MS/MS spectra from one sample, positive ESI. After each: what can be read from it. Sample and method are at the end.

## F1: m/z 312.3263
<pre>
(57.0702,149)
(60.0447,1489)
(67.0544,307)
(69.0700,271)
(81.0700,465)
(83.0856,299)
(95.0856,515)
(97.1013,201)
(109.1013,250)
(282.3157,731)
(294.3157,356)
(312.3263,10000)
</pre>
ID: Ion formula C20H42NO+; adduct and structure open. Estimated probability 1.00.
Assigned peaks: 57.0702 C4H9+ | 60.0447 C2H6NO+ | 67.0544 C5H7+ | 69.0700 C5H9+ | 81.0700 C6H9+ | 83.0856 C6H11+ | 95.0856 C7H11+ | 97.1013 C7H13+ | 109.1013 C8H13+ | 282.3157 C19H40N+ | 294.3157 C20H40N+ | 312.3263 C20H42NO+ precursor

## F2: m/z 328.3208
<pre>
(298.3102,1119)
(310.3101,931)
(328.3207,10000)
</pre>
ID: Ion formula C20H42NO2+; adduct and structure open. Estimated probability 1.00.
Assigned peaks: 298.3102 C19H40NO+ | 310.3101 C20H40NO+ | 328.3207 C20H42NO2+ precursor

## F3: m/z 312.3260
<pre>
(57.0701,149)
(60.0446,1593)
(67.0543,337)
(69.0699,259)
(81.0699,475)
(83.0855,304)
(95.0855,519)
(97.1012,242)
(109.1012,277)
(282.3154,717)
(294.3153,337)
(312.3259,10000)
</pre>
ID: Ion formula C20H42NO+; adduct and structure open. Estimated probability 1.00.
Assigned peaks: 57.0701 C4H9+ | 60.0446 C2H6NO+ | 67.0543 C5H7+ | 69.0699 C5H9+ | 81.0699 C6H9+ | 83.0855 C6H11+ | 95.0855 C7H11+ | 97.1012 C7H13+ | 109.1012 C8H13+ | 282.3154 C19H40N+ | 294.3153 C20H40N+ | 312.3259 C20H42NO+ precursor

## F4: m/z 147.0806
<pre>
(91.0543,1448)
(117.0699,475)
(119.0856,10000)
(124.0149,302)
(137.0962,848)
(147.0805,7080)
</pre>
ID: Ion formula C10H11O+; adduct and structure open. Likely class: Benzene and substituted derivatives. Estimated probability 1.00.
Assigned peaks: 91.0543 C7H7+ | 117.0699 C9H9+ | 119.0856 C9H11+ | 147.0805 C10H11O+ precursor

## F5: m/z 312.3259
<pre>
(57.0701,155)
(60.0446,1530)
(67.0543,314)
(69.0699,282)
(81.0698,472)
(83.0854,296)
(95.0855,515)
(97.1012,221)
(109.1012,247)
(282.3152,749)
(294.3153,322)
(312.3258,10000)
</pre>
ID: Ion formula C20H42NO+; adduct and structure open. Estimated probability 1.00.
Assigned peaks: 57.0701 C4H9+ | 60.0446 C2H6NO+ | 67.0543 C5H7+ | 69.0699 C5H9+ | 81.0698 C6H9+ | 83.0854 C6H11+ | 95.0855 C7H11+ | 97.1012 C7H13+ | 109.1012 C8H13+ | 282.3152 C19H40N+ | 294.3153 C20H40N+ | 312.3258 C20H42NO+ precursor

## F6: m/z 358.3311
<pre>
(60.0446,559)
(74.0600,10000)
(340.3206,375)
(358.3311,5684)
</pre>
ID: Ion formula C21H44NO3+; adduct and structure open. Estimated probability 0.99.
Assigned peaks: 60.0446 C2H6NO+ | 74.0600 C3H8NO+ | 358.3311 C21H44NO3+ precursor

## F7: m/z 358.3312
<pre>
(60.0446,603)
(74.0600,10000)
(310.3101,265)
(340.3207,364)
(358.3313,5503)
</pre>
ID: Ion formula C21H44NO3+; adduct and structure open. Estimated probability 0.99.
Assigned peaks: 60.0446 C2H6NO+ | 74.0600 C3H8NO+ | 358.3313 C21H44NO3+ precursor

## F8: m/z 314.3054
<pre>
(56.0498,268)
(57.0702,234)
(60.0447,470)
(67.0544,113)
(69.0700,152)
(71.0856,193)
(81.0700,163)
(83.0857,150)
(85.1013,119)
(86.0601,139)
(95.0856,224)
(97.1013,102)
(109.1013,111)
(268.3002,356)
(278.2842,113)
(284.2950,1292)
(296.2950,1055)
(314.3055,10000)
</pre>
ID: Ion formula C19H40NO2+; adduct and structure open. Estimated probability 1.00.
Assigned peaks: 56.0498 C3H6N+ | 57.0702 C4H9+ | 60.0447 C2H6NO+ | 67.0544 C5H7+ | 69.0700 C5H9+ | 71.0856 C5H11+ | 81.0700 C6H9+ | 83.0857 C6H11+ | 85.1013 C6H13+ | 86.0601 C4H8NO+ | 95.0856 C7H11+ | 97.1013 C7H13+ | 109.1013 C8H13+ | 268.3002 C18H38N+ | 278.2842 C19H36N+ | 284.2950 C18H38NO+ | 296.2950 C19H38NO+ | 314.3055 C19H40NO2+ precursor

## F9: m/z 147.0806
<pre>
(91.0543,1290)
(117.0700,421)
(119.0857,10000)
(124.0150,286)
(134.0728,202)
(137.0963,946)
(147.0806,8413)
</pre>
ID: Ion formula C10H11O+; adduct and structure open. Likely class: Benzene and substituted derivatives. Estimated probability 1.00.
Assigned peaks: 91.0543 C7H7+ | 117.0700 C9H9+ | 119.0857 C9H11+ | 147.0806 C10H11O+ precursor

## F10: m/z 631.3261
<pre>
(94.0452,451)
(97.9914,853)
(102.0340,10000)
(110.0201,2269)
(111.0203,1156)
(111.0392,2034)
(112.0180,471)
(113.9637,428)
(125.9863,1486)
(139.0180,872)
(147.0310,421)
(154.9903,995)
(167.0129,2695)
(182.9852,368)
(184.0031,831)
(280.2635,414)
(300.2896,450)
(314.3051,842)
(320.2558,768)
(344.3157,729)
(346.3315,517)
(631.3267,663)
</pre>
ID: Not annotated.

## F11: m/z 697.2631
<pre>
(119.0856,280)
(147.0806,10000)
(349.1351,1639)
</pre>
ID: Ion formula C44H43O4P2+; adduct and structure open. Likely class: Benzene and substituted derivatives. Estimated probability 0.90.
Assigned peaks: 147.0806 C10H11O+
Structure candidates for C22H21O2P [2M+H]+, most likely first: 0.30 Diphenyl(2,4,6-trimethylbenzoyl)phosphine oxide, Cc1cc(C)c(C(=O)P(=O)(c2ccccc2)c2ccccc2)c(C)c1 | 0.07 diphenylphosphoryl-(2,3,6-trimethylphenyl)methanone, Cc1ccc(C)c(C(=O)P(=O)(c2ccccc2)c2ccccc2)c1C | 0.05 diphenylphosphanyl 2,3,4-trimethylbenzoate, Cc1ccc(C(=O)OP(c2ccccc2)c2ccccc2)c(C)c1C | 0.58 none of these

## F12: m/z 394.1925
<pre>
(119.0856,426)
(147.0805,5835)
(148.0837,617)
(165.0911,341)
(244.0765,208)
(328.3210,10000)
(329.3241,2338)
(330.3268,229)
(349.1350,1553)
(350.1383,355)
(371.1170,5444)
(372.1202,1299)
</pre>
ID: No annotation.

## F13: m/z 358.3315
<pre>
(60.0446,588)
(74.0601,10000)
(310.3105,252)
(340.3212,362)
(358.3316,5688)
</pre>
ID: Ion formula C21H44NO3+; adduct and structure open. Estimated probability 0.99.
Assigned peaks: 60.0446 C2H6NO+ | 74.0601 C3H8NO+ | 358.3316 C21H44NO3+ precursor

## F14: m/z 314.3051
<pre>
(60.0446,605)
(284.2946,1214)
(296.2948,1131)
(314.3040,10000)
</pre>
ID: Ion formula C19H40NO2+; adduct and structure open. Estimated probability 1.00.
Assigned peaks: 60.0446 C2H6NO+ | 284.2946 C18H38NO+ | 296.2948 C19H38NO+ | 314.3040 C19H40NO2+ precursor

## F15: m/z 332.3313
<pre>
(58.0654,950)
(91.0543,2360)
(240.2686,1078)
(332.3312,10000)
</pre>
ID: Benzyl-dimethyl-tetradecylammonium, CCCCCCCCCCCCCC[N+](C)(C)Cc1ccccc1 or a close isomer (C23H42N, [M]+). Likely class: Benzene and substituted derivatives. Estimated probability 0.97.
Assigned peaks: 58.0654 C3H8N+ | 91.0543 C7H7+ | 240.2686 C16H34N+ | 332.3312 C23H42N+ precursor
Structure candidates for C23H42N [M]+, most likely first: 0.97 Benzyl-dimethyl-tetradecylammonium, CCCCCCCCCCCCCC[N+](C)(C)Cc1ccccc1 | 0.03 none of these

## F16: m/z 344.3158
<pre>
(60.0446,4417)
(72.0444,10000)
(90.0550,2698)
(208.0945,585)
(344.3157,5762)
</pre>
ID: Ion formula C20H42NO3+; adduct and structure open. Estimated probability 0.98.
Assigned peaks: 60.0446 C2H6NO+ | 72.0444 C3H6NO+ | 90.0550 C3H8NO2+ | 344.3157 C20H42NO3+ precursor

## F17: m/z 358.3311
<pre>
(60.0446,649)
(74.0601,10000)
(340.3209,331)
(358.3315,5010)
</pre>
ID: Ion formula C21H44NO3+; adduct and structure open. Estimated probability 0.99.
Assigned peaks: 60.0446 C2H6NO+ | 74.0601 C3H8NO+ | 358.3315 C21H44NO3+ precursor

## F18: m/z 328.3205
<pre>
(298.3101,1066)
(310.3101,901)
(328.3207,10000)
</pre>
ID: Ion formula C20H42NO2+; adduct and structure open. Estimated probability 1.00.
Assigned peaks: 298.3101 C19H40NO+ | 310.3101 C20H40NO+ | 328.3207 C20H42NO2+ precursor

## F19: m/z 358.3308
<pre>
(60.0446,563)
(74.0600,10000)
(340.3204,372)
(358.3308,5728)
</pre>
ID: Ion formula C21H44NO3+; adduct and structure open. Estimated probability 0.99.
Assigned peaks: 60.0446 C2H6NO+ | 74.0600 C3H8NO+ | 358.3308 C21H44NO3+ precursor

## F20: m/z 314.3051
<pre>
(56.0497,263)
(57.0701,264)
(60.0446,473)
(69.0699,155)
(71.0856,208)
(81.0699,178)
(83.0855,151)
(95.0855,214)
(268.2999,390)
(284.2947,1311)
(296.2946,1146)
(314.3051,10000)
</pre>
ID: Ion formula C19H40NO2+; adduct and structure open. Estimated probability 1.00.
Assigned peaks: 56.0497 C3H6N+ | 57.0701 C4H9+ | 60.0446 C2H6NO+ | 69.0699 C5H9+ | 71.0856 C5H11+ | 81.0699 C6H9+ | 83.0855 C6H11+ | 95.0855 C7H11+ | 268.2999 C18H38N+ | 284.2947 C18H38NO+ | 296.2946 C19H38NO+ | 314.3051 C19H40NO2+ precursor
